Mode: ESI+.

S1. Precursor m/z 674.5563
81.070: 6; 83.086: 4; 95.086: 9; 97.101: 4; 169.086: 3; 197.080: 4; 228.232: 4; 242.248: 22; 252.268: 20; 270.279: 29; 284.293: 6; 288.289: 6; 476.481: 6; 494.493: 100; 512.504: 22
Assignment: The ion is C38H76NO8+. It comes off at 7.5 min.
Peak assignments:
  81.070: C6H9+
  95.086: C7H11+
  97.101: C7H13+
  197.080: C10H13O4+
  228.232: C14H30NO+
  242.248: C15H32NO+
  252.268: C17H34N+
  270.279: C17H36NO+
  288.289: C17H38NO2+
  476.481: C32H62NO+ loss of C6H14O7
  494.493: C32H64NO2+ loss of C6H12O6
  512.504: C32H66NO3+ loss of C6H10O5

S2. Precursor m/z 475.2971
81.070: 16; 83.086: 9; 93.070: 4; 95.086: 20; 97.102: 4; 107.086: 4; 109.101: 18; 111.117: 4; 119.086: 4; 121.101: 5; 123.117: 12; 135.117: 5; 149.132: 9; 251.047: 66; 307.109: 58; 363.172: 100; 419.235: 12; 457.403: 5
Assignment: Ion C28H44O4P+, likely [M+H]+ of C28H43O4P; structure open. It comes off at 7.7 min.
Possible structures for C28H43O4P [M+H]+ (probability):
  bis(2,4-ditert-butylphenyl) hydrogen phosphate, CC(C)(C)c1ccc(OP(=O)(O)Oc2ccc(C(C)(C)C)cc2C(C)(C)C)c(C(C)(C)C)c1 (34%)
  not listed (66%)
Peak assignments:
  81.070: C6H9+
  83.086: C6H11+
  95.086: C7H11+
  109.101: C8H13+
  121.101: C9H13+
  123.117: C9H15+
  135.117: C10H15+
  149.132: C11H17+
  251.047: C12H12O4P+
  307.109: C16H20O4P+ loss of C12H24
  363.172: C20H28O4P+ loss of C8H16
  419.235: C24H36O4P+ loss of C4H8

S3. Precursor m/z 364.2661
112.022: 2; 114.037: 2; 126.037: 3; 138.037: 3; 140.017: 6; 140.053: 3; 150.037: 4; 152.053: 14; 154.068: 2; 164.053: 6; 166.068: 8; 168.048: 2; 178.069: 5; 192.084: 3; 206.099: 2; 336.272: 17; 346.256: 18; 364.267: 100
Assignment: Ion formula probably C22H38NOS+. It comes off at 8.0 min.
Peak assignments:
  112.022: C5H6NS+
  114.037: C5H8NS+
  126.037: C6H8NS+
  138.037: C7H8NS+
  140.017: C6H6NOS+
  140.053: C7H10NS+
  150.037: C8H8NS+
  152.053: C8H10NS+
  154.068: C8H12NS+
  164.053: C9H10NS+
  166.068: C9H12NS+ loss of C13H26O
  168.048: C8H10NOS+ loss of C14H28
  178.069: C10H12NS+ loss of C12H26O
  192.084: C11H14NS+ loss of C11H24O
  206.099: C12H16NS+ loss of C10H22O
  336.272: C21H38NS+ loss of CO
  346.256: C22H36NS+ loss of H2O
  364.267: C22H38NOS+ precursor

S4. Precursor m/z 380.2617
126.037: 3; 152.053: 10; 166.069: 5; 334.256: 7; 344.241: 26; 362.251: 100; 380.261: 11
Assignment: Ion formula probably C22H38NO2S+. It comes off at 7.4 min.
Peak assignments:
  152.053: C8H10NS+
  166.069: C9H12NS+
  334.256: C21H36NS+ loss of CH2O2
  344.241: C22H34NS+ loss of 2 H2O
  362.251: C22H36NOS+ loss of H2O
  380.261: C22H38NO2S+ precursor

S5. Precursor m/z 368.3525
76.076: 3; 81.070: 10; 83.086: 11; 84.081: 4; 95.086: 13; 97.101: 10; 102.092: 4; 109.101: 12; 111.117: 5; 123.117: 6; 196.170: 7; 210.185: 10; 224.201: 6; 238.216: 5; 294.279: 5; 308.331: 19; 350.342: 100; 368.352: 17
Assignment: Ion C23H46NO2+, likely [M+H]+ of C23H45NO2; structure open. It comes off at 7.0 min.
Peak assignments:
  81.070: C6H9+
  83.086: C6H11+
  95.086: C7H11+
  97.101: C7H13+
  109.101: C8H13+
  111.117: C8H15+
  123.117: C9H15+
  196.170: C12H22NO+ loss of C11H24O
  210.185: C13H24NO+ loss of C10H22O
  224.201: C14H26NO+ loss of C9H20O
  238.216: C15H28NO+ loss of C8H18O
  294.279: C19H36NO+ loss of C4H10O
  308.331: C21H42N+ loss of C2H4O2
  350.342: C23H44NO+ loss of H2O
  368.352: C23H46NO2+ precursor

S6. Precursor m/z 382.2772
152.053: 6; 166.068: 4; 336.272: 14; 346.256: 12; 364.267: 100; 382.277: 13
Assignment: Ion C22H40NO2S+, likely [M+H]+ of C22H39NO2S; structure open. It comes off at 7.5 min.
Peak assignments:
  152.053: C8H10NS+
  336.272: C21H38NS+ loss of CH2O2
  346.256: C22H36NS+ loss of 2 H2O
  364.267: C22H38NOS+ loss of H2O
  382.277: C22H40NO2S+ precursor

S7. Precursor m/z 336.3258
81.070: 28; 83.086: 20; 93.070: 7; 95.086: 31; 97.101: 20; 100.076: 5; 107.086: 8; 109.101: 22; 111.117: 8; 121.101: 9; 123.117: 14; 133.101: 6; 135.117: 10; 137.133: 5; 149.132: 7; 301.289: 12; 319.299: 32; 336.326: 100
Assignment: The ion is C22H42NO+. It comes off at 7.0 min.
Peak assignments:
  81.070: C6H9+
  83.086: C6H11+
  93.070: C7H9+
  95.086: C7H11+
  97.101: C7H13+
  100.076: C5H10NO+
  107.086: C8H11+
  109.101: C8H13+
  111.117: C8H15+
  121.101: C9H13+
  123.117: C9H15+
  133.101: C10H13+
  135.117: C10H15+
  137.133: C10H17+ loss of C12H25NO
  149.132: C11H17+ loss of C11H25NO
  301.289: C22H37+ loss of H2O + NH3
  319.299: C22H39O+ loss of NH3
  336.326: C22H42NO+ precursor

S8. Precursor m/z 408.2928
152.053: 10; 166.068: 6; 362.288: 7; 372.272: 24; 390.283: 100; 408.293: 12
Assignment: Ion formula probably C24H42NO2S+. It comes off at 7.6 min.
Peak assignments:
  152.053: C8H10NS+
  166.068: C9H12NS+
  362.288: C23H40NS+ loss of CH2O2
  372.272: C24H38NS+ loss of 2 H2O
  390.283: C24H40NOS+ loss of H2O
  408.293: C24H42NO2S+ precursor

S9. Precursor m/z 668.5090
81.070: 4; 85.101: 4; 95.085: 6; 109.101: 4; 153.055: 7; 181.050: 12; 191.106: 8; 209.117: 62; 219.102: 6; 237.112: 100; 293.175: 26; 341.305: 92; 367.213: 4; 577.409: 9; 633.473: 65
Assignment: Ion C38H70NO8+, likely [M+NH4]+ of C38H66O8; structure open. It comes off at 7.8 min.
Peak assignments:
  81.070: C6H9+
  95.085: C7H11+
  109.101: C8H13+
  153.055: C8H9O3+
  181.050: C9H9O4+
  191.106: C12H15O2+
  209.117: C12H17O3+
  219.102: C13H15O3+
  237.112: C13H17O4+
  293.175: C17H25O4+
  341.305: C21H41O3+
  633.473: C38H65O7+ loss of H2O + NH3

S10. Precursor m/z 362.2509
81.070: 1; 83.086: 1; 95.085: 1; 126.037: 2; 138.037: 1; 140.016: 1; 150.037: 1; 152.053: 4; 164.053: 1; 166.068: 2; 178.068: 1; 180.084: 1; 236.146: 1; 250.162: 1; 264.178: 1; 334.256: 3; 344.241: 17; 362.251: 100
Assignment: Ion formula probably C22H36NOS+. It comes off at 7.7 min.
Peak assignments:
  81.070: C6H9+
  83.086: C6H11+
  95.085: C7H11+
  126.037: C6H8NS+
  138.037: C7H8NS+
  140.016: C6H6NOS+
  150.037: C8H8NS+
  152.053: C8H10NS+
  164.053: C9H10NS+ loss of C13H26O
  166.068: C9H12NS+ loss of C13H24O
  178.068: C10H12NS+ loss of C12H24O
  180.084: C10H14NS+ loss of C12H22O
  250.162: C15H24NS+ loss of C7H12O
  264.178: C16H26NS+ loss of C6H10O
  334.256: C21H36NS+ loss of CO
  344.241: C22H34NS+ loss of H2O
  362.251: C22H36NOS+ precursor

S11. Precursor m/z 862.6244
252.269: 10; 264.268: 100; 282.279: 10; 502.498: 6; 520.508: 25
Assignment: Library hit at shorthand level: Hex2Cer 18:1;O2/16:0 | C46H87NO13 | [M+H]+. It comes off at 7.6 min.
Peak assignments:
  252.269: C17H34N+
  264.268: C18H34N+
  282.279: C18H36NO+
  502.498: C34H64NO+
  520.508: C34H66NO2+

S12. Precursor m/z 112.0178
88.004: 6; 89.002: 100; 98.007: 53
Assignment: No annotation. It comes off at 7.7 min.

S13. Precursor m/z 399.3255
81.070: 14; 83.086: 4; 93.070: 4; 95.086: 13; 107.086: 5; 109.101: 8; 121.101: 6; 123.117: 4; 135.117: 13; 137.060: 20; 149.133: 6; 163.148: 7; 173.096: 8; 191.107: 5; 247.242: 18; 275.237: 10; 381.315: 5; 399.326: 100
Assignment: The ion is C27H43O2+. It comes off at 7.2 min.
Possible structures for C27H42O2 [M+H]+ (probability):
  CC(C)CCCC(C)C1CCC2C3CCC4=CC(=O)C(O)=CC4(C)C3CCC12C (9%)
  Cholest-4-ene-3,6-dione, (8x,9x,14x)-, CC(C)CCCC(C)C1CCC2C3CC(=O)C4=CC(=O)CCC4(C)C3CCC12C (5%)
  CC(CCCC(C)(C)O)C1CCC2C3CC=C4CC(=O)C=CC4(C)C3CCC12C (4%)
  CC(C)CCCC(C)C1CCC2C3CCC45OC4C(=O)C=CC5(C)C3CCC12C (4%)
  CC(C)CCCC(C)C1CCC2C3CCC4=CC(=O)CC(=O)C4(C)C3CCC12C (in silico) (3%)
  not listed (75%)
Peak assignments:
  81.070: C6H9+
  83.086: C6H11+
  93.070: C7H9+
  95.086: C7H11+
  107.086: C8H11+
  109.101: C8H13+
  121.101: C9H13+
  123.117: C9H15+
  135.117: C10H15+
  137.060: C8H9O2+
  149.133: C11H17+
  163.148: C12H19+
  173.096: C12H13O+
  191.107: C12H15O2+
  247.242: C18H31+ loss of C9H12O2
  275.237: C19H31O+ loss of C8H12O
  381.315: C27H41O+ loss of H2O
  399.326: C27H43O2+ precursor

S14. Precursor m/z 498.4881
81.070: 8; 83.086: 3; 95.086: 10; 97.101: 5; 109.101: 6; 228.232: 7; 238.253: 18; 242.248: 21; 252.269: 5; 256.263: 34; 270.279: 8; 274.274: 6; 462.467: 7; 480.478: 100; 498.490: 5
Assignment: Ion C31H64NO3+, likely [M+H]+ of C31H63NO3; structure open. It comes off at 7.9 min.
Peak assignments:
  81.070: C6H9+
  95.086: C7H11+
  97.101: C7H13+
  109.101: C8H13+
  228.232: C14H30NO+
  238.253: C16H32N+
  242.248: C15H32NO+
  252.269: C17H34N+
  256.263: C16H34NO+
  270.279: C17H36NO+
  274.274: C16H36NO2+
  462.467: C31H60NO+ loss of 2 H2O
  480.478: C31H62NO2+ loss of H2O
  498.490: C31H64NO3+ precursor

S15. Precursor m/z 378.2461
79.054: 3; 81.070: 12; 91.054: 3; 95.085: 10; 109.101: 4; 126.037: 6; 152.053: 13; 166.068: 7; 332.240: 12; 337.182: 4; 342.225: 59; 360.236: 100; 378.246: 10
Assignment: Ion formula probably C22H36NO2S+. It comes off at 6.8 min.
Peak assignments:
  81.070: C6H9+
  95.085: C7H11+
  109.101: C8H13+
  126.037: C6H8NS+
  152.053: C8H10NS+
  166.068: C9H12NS+
  332.240: C21H34NS+ loss of CH2O2
  342.225: C22H32NS+ loss of 2 H2O
  360.236: C22H34NOS+ loss of H2O
  378.246: C22H36NO2S+ precursor

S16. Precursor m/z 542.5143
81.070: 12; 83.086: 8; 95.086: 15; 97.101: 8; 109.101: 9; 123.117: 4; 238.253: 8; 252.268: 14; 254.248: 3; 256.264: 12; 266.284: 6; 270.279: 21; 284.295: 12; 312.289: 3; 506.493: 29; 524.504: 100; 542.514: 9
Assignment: Ion C33H68NO4+, likely [M+H]+ of C33H67NO4; structure open. It comes off at 7.9 min.
Peak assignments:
  81.070: C6H9+
  83.086: C6H11+
  95.086: C7H11+
  97.101: C7H13+
  109.101: C8H13+
  238.253: C16H32N+
  252.268: C17H34N+
  256.264: C16H34NO+
  266.284: C18H36N+
  270.279: C17H36NO+
  284.295: C18H38NO+
  506.493: C33H64NO2+ loss of 2 H2O
  524.504: C33H66NO3+ loss of H2O
  542.514: C33H68NO4+ precursor

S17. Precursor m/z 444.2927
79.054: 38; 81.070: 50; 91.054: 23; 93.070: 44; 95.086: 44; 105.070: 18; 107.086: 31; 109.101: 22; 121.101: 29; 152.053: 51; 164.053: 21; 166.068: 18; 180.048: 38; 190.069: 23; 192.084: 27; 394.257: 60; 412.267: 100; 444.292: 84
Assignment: Ion formula probably C27H42NO2S+. It comes off at 7.6 min.
Peak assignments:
  79.054: C6H7+
  81.070: C6H9+
  91.054: C7H7+
  93.070: C7H9+
  95.086: C7H11+
  105.070: C8H9+
  107.086: C8H11+
  109.101: C8H13+
  121.101: C9H13+
  152.053: C8H10NS+
  164.053: C9H10NS+
  166.068: C9H12NS+
  180.048: C9H10NOS+
  190.069: C11H12NS+
  192.084: C11H14NS+
  394.257: C26H36NS+ loss of CH6O2
  412.267: C26H38NOS+ loss of CH4O
  444.292: C27H42NO2S+ precursor

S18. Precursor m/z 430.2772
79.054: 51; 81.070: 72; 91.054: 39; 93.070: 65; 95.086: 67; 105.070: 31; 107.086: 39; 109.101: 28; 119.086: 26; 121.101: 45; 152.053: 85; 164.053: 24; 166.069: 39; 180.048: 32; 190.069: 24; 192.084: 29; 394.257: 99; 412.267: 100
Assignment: Ion formula probably C26H40NO2S+. It comes off at 7.1 min.
Peak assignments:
  79.054: C6H7+
  81.070: C6H9+
  91.054: C7H7+
  93.070: C7H9+
  95.086: C7H11+
  105.070: C8H9+
  107.086: C8H11+
  109.101: C8H13+
  119.086: C9H11+
  121.101: C9H13+
  152.053: C8H10NS+
  164.053: C9H10NS+
  166.069: C9H12NS+
  180.048: C9H10NOS+
  190.069: C11H12NS+
  192.084: C11H14NS+
  394.257: C26H36NS+ loss of 2 H2O
  412.267: C26H38NOS+ loss of H2O

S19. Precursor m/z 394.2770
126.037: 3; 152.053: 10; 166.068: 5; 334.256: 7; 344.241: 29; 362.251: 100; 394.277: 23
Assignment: Formula C23H39NO2S ([M+H]+), rings plus double bonds: 5. No structure assigned. It comes off at 7.7 min.
Peak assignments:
  152.053: C8H10NS+
  166.068: C9H12NS+
  334.256: C21H36NS+ loss of C2H4O2
  344.241: C22H34NS+ loss of CH6O2
  362.251: C22H36NOS+ loss of CH4O
  394.277: C23H40NO2S+ precursor

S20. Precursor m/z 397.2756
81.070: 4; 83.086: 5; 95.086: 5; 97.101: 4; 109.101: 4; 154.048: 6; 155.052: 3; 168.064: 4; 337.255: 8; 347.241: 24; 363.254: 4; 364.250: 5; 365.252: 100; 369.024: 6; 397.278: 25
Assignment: Not annotated. It comes off at 7.6 min.

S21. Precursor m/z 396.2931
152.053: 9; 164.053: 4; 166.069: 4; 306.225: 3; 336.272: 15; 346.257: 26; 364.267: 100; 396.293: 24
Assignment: Ion C23H42NO2S+, likely [M+H]+ of C23H41NO2S; structure open. It comes off at 7.9 min.
Peak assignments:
  152.053: C8H10NS+
  166.069: C9H12NS+
  336.272: C21H38NS+ loss of C2H4O2
  346.257: C22H36NS+ loss of CH6O2
  364.267: C22H38NOS+ loss of CH4O
  396.293: C23H42NO2S+ precursor

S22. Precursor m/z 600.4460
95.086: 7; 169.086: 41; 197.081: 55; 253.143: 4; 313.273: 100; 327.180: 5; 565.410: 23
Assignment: Ion C33H62NO8+, likely [M+NH4]+ of C33H58O8; structure open. It comes off at 7.7 min.
Peak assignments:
  95.086: C7H11+
  169.086: C9H13O3+
  197.081: C10H13O4+
  253.143: C14H21O4+
  313.273: C19H37O3+
  327.180: C17H27O6+
  565.410: C33H57O7+ loss of H2O + NH3

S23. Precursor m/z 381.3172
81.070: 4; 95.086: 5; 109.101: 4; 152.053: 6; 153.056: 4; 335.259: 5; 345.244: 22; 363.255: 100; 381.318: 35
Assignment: Unknown. It comes off at 7.3 min.

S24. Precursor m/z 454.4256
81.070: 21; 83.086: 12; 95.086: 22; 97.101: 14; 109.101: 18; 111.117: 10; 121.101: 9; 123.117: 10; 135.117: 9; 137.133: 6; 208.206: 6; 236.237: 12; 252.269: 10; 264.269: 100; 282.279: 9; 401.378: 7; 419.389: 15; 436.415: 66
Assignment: [M+H]+ of Cer 28:1;O2, C28H55NO3 (rule-based lipid annotation). It comes off at 7.3 min.
Peak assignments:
  81.070: C6H9+
  83.086: C6H11+
  95.086: C7H11+
  97.101: C7H13+
  109.101: C8H13+
  111.117: C8H15+
  121.101: C9H13+
  123.117: C9H15+
  135.117: C10H15+
  137.133: C10H17+
  208.206: C14H26N+
  236.237: C16H30N+
  252.269: C17H34N+
  264.269: C18H34N+ loss of C10H22O3
  282.279: C18H36NO+ loss of C10H20O2
  401.378: C28H49O+ loss of 2 H2O + NH3
  419.389: C28H51O2+ loss of H2O + NH3
  436.415: C28H54NO2+ loss of H2O

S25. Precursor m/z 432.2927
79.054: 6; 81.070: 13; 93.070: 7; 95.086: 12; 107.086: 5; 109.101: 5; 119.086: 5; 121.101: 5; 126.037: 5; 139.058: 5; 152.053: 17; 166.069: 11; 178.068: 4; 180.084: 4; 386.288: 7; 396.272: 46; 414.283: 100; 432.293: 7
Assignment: The ion is C26H42NO2S+. It comes off at 7.4 min.
Peak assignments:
  79.054: C6H7+
  81.070: C6H9+
  93.070: C7H9+
  95.086: C7H11+
  107.086: C8H11+
  109.101: C8H13+
  119.086: C9H11+
  121.101: C9H13+
  126.037: C6H8NS+
  139.058: C8H11S+
  152.053: C8H10NS+
  166.069: C9H12NS+
  178.068: C10H12NS+
  180.084: C10H14NS+
  386.288: C25H40NS+ loss of CH2O2
  396.272: C26H38NS+ loss of 2 H2O
  414.283: C26H40NOS+ loss of H2O
  432.293: C26H42NO2S+ precursor

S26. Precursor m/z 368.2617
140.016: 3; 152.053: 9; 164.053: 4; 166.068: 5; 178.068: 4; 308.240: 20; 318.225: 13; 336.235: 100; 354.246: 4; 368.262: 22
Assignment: Ion C21H38NO2S+, likely [M+H]+ of C21H37NO2S; structure open. It comes off at 7.6 min.
Possible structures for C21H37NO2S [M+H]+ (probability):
  CCCCCCCCCCCCCCCc1sc(C)nc1C(=O)OC (in silico) (15%)
  CCCCCCCCCCCCCCCCc1scnc1C(=O)OC (in silico) (6%)
  methyl 2-amino-5-pentadecylthiophene-3-carboxylate, CCCCCCCCCCCCCCCc1cc(C(=O)OC)c(N)s1 (4%)
  not listed (75%)
Peak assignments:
  152.053: C8H10NS+
  166.068: C9H12NS+
  308.240: C19H34NS+ loss of C2H4O2
  318.225: C20H32NS+ loss of CH6O2
  336.235: C20H34NOS+ loss of CH4O
  354.246: C20H36NO2S+ loss of CH2
  368.262: C21H38NO2S+ precursor

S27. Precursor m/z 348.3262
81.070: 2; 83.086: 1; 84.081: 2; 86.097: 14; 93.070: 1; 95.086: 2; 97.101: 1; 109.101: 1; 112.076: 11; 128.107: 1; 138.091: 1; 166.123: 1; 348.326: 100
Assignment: The ion is C23H42NO+. Class: Piperidines. It comes off at 7.2 min.
Peak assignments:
  81.070: C6H9+
  83.086: C6H11+
  84.081: C5H10N+
  86.097: C5H12N+
  93.070: C7H9+
  95.086: C7H11+
  97.101: C7H13+
  109.101: C8H13+
  112.076: C6H10NO+
  128.107: C7H14NO+
  138.091: C8H12NO+
  166.123: C10H16NO+ loss of C13H26
  348.326: C23H42NO+ precursor

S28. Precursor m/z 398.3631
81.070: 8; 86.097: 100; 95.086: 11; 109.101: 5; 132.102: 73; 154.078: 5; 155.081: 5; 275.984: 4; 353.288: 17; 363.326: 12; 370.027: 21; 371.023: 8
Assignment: The ion is C24H48NO3+. It comes off at 7.1 min.
Peak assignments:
  81.070: C6H9+
  86.097: C5H12N+
  95.086: C7H11+
  109.101: C8H13+
  132.102: C6H14NO2+
  363.326: C24H43O2+ loss of H2O + NH3

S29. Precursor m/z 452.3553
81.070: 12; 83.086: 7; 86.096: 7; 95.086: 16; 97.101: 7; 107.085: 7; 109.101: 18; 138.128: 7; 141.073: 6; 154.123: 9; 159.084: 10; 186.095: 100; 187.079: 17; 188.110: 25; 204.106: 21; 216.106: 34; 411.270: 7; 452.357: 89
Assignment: C27H50NO2S+ fits the precursor and fragments; [M+H]+ of C27H49NO2S. Structure not assigned. It comes off at 7.2 min.
Peak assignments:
  81.070: C6H9+
  83.086: C6H11+
  86.096: C5H12N+
  95.086: C7H11+
  97.101: C7H13+
  107.085: C8H11+
  109.101: C8H13+
  138.128: C9H16N+
  141.073: C8H13S+
  154.123: C9H16NO+
  159.084: C8H15OS+
  186.095: C9H16NOS+
  187.079: C9H15O2S+
  188.110: C9H18NOS+
  204.106: C9H18NO2S+
  216.106: C10H18NO2S+
  452.357: C27H50NO2S+ precursor

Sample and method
Organism: Homo sapiens
Mass spectrometer: Q Exactive
Material: tooth powder
Extract: methanol-water (1:1)
Clinical group: no disease reported
Method: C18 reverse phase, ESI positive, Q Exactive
Title: phase2 1000 teeth
